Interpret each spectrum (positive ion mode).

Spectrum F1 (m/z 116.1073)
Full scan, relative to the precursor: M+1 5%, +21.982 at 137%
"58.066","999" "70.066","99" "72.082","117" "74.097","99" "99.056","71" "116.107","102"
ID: The ion is C6H14NO+. RT 1497 s. CE 35.
Fragment ions: 116.107: C6H14NO+ precursor | 74.097: C4H12N+ | 72.082: C4H10N+ | 70.066: C4H8N+ | 58.066: C3H8N+

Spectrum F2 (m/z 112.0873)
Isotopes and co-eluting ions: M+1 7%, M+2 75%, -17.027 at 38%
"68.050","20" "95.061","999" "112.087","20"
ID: [M+H]+ of C5H9N3: Histamine, NCCc1c[nH]cn1, or an isomer much like it. Class: Organonitrogen compounds. RT 1499 s. CE 35.
Possible structures for C5H9N3 [M+H]+ (probability): Histamine, NCCc1c[nH]cn1: 0.48 | something else: 0.52
Fragment ions: 112.087: C5H10N3+ precursor | 95.061: C5H7N2+

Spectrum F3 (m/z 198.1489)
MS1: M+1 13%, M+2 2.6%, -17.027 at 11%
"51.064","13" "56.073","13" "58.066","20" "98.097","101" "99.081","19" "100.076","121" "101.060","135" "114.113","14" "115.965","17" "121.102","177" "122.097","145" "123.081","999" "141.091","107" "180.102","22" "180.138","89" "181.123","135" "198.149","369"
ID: The ion is C11H20NO2+. RT 1504 s. CE 35.
Fragment ions: 198.149: C11H20NO2+ precursor | 181.123: C11H17O2+ | 180.138: C11H18NO+ | 141.091: C8H13O2+ | 123.081: C8H11O+ | 122.097: C8H12N+ | 121.102: C9H13+ | 101.060: C5H9O2+ | 100.076: C5H10NO+ | 98.097: C6H12N+

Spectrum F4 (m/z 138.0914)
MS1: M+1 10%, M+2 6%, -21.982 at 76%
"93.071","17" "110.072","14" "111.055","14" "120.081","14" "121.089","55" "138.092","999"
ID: Likely formula C8H11NO ([M+H]+, ion C8H12NO+). RT 1504 s. CE 35.
Possible structures for C8H11NO [M+H]+ (probability): CC1=CCC(C=NO)=CC1: 0.26 | something else: 0.74
Fragment ions: 138.092: C8H12NO+ precursor | 120.081: C8H10N+ | 93.071: C7H9+

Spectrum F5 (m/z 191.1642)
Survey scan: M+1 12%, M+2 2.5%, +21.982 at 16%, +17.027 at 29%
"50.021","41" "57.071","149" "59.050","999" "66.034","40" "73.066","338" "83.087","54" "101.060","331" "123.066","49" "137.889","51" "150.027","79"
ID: Likely formula C10H22O3 ([M+H]+, ion C10H23O3+). Class: Organooxygen compounds. RT 1506 s. CE 35.
Possible structures for C10H22O3 [M+H]+ (probability): 1-(1-butoxypropan-2-yloxy)propan-2-ol, CCCCOCC(C)OCC(C)O: 0.17 | 3-(3-butoxypropoxy)propan-1-ol, CCCCOCCCOCCCO (in silico): 0.03 | something else: 0.80
Fragment ions: 101.060: C5H9O2+ | 83.087: C6H11+ | 73.066: C4H9O+ | 59.050: C3H7O+ | 57.071: C4H9+

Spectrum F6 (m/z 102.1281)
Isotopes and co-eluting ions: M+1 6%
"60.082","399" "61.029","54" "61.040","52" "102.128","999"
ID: The ion is C6H16N+. Class: Organonitrogen compounds. RT 1518 s. CE 35.
Fragment ions: 102.128: C6H16N+ precursor | 60.082: C3H10N+

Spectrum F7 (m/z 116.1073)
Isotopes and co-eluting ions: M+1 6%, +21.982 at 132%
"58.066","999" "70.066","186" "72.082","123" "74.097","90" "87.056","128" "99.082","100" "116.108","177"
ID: The ion is C6H14NO+. RT 1520 s. CE 35.
Fragment ions: 116.108: C6H14NO+ precursor | 99.082: C6H11O+ | 74.097: C4H12N+ | 72.082: C4H10N+ | 70.066: C4H8N+ | 58.066: C3H8N+

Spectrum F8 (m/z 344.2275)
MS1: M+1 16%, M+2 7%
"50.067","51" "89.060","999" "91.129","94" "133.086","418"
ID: C14H30O8, seen as [M+NH4]+; assigned to heptaethylene glycol, OCCOCCOCCOCCOCCOCCOCCO. RT 1520 s. CE 35.
Possible structures for C14H30O8 [M+NH4]+ (probability): heptaethylene glycol, OCCOCCOCCOCCOCCOCCOCCO: 0.97 | something else: 0.03
Fragment ions: 133.086: C6H13O3+ (*CCOCCOCCO) | 89.060: C4H9O2+ (*CCOCCO)

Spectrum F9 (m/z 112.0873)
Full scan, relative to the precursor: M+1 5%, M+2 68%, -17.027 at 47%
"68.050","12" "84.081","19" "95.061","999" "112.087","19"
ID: Likely formula C5H9N3 ([M+H]+, ion C5H10N3+). RT 1522 s. CE 35.
Possible structures for C5H9N3 [M+H]+ (probability): Histamine, NCCc1c[nH]cn1: 0.15 | something else: 0.85
Fragment ions: 112.087: C5H10N3+ precursor | 95.061: C5H7N2+

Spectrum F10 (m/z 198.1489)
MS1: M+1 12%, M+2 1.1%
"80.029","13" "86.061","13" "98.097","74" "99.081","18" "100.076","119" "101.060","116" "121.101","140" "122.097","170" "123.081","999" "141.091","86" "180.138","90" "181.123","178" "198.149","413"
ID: The ion is C11H20NO2+. RT 1527 s. CE 35.
Fragment ions: 198.149: C11H20NO2+ precursor | 181.123: C11H17O2+ | 180.138: C11H18NO+ | 141.091: C8H13O2+ | 123.081: C8H11O+ | 122.097: C8H12N+ | 121.101: C9H13+ | 101.060: C5H9O2+ | 100.076: C5H10NO+ | 98.097: C6H12N+

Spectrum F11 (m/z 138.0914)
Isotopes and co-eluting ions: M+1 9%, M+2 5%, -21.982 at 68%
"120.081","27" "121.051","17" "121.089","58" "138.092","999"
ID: The ion is C8H12NO+. RT 1527 s. CE 35.
Possible structures for C8H11NO [M+H]+ (probability): N-methyl-N-(2-methylphenyl)hydroxylamine, Cc1ccccc1N(C)O: 0.06 | N,N-Dimethylaniline N-oxide, C[N+](C)([O-])c1ccccc1: 0.04 | N-(2,6-dimethylphenyl)hydroxylamine, Cc1cccc(C)c1NO: 0.03 | something else: 0.87
Fragment ions: 138.092: C8H12NO+ precursor | 120.081: C8H10N+

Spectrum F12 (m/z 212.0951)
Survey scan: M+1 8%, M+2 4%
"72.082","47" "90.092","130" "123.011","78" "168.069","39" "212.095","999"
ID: The ion is C7H18NO4S+. Class: Organic sulfonic acids and derivatives. RT 1529 s. CE 35.
Possible structures for C7H17NO4S [M+H]+ (probability): C[N+](C)(CCO)CCCS(=O)(=O)[O-]: 0.30 | something else: 0.70
Fragment ions: 212.095: C7H18NO4S+ precursor | 168.069: C5H14NO3S+ | 123.011: C3H7O3S+ | 90.092: C4H12NO+ | 72.082: C4H10N+

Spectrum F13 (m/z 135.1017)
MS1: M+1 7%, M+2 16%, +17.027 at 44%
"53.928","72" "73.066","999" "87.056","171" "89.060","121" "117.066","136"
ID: Likely formula C6H14O3 ([M+H]+, ion C6H15O3+). Class: Organooxygen compounds. RT 1529 s. CE 35.
Possible structures for C6H14O3 [M+H]+ (probability): 2-(2-Ethoxyethoxy)ethanol, CCOCCOCCO: 0.49 | something else: 0.51
Fragment ions: 89.060: C4H9O2+ | 73.066: C4H9O+

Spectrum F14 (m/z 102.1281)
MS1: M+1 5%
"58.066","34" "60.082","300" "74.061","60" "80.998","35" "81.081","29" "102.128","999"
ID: The ion is C6H16N+. Class: Organonitrogen compounds. RT 1540 s. CE 35.
Fragment ions: 102.128: C6H16N+ precursor | 60.082: C3H10N+ | 58.066: C3H8N+

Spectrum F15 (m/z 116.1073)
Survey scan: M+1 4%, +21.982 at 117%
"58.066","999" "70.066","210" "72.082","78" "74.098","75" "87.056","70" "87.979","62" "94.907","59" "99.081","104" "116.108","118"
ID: The ion is C6H14NO+. RT 1543 s. CE 35.
Fragment ions: 116.108: C6H14NO+ precursor | 99.081: C6H11O+ | 74.098: C4H12N+ | 72.082: C4H10N+ | 70.066: C4H8N+ | 58.066: C3H8N+

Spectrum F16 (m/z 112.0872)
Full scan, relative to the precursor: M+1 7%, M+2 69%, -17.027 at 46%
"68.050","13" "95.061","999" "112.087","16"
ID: [M+H]+ of C5H9N3: Histamine, NCCc1c[nH]cn1, or an isomer much like it. Class: Organonitrogen compounds. RT 1545 s. CE 35.
Possible structures for C5H9N3 [M+H]+ (probability): Histamine, NCCc1c[nH]cn1: 0.48 | something else: 0.52
Fragment ions: 112.087: C5H10N3+ precursor | 95.061: C5H7N2+

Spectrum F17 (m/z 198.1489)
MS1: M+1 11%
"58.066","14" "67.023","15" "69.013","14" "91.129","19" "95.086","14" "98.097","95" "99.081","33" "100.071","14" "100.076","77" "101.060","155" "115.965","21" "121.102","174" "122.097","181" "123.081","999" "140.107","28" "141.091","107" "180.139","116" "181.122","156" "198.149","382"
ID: The ion is C11H20NO2+. RT 1550 s. CE 35.
Fragment ions: 198.149: C11H20NO2+ precursor | 181.122: C11H17O2+ | 180.139: C11H18NO+ | 141.091: C8H13O2+ | 123.081: C8H11O+ | 122.097: C8H12N+ | 121.102: C9H13+ | 101.060: C5H9O2+ | 100.076: C5H10NO+ | 98.097: C6H12N+

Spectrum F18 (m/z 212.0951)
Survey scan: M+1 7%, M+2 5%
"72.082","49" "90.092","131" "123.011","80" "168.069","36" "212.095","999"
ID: The ion is C7H18NO4S+. Class: Organic sulfonic acids and derivatives. RT 1552 s. CE 35.
Possible structures for C7H17NO4S [M+H]+ (probability): C[N+](C)(CCO)CCCS(=O)(=O)[O-]: 0.30 | something else: 0.70
Fragment ions: 212.095: C7H18NO4S+ precursor | 168.069: C5H14NO3S+ | 123.011: C3H7O3S+ | 90.092: C4H12NO+ | 72.082: C4H10N+

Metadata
Sample origin: Mus musculus
MS platform: Thermo Q Exactive Orbitrap
Preparation in this study: Cells rinsed in ice-cold ammonium acetate, extracted with 80% methanol, dried, resuspended in water/acetonitrile; ZIC-pHILIC HILIC column, Q-Exactive, polarity switching, MS1 resolution 70,000.
Material: primary NK cells from spleen
Treatment: IL-2 and IL-15 stimulation
Title: Primary human and mouse NK cell metabolomics
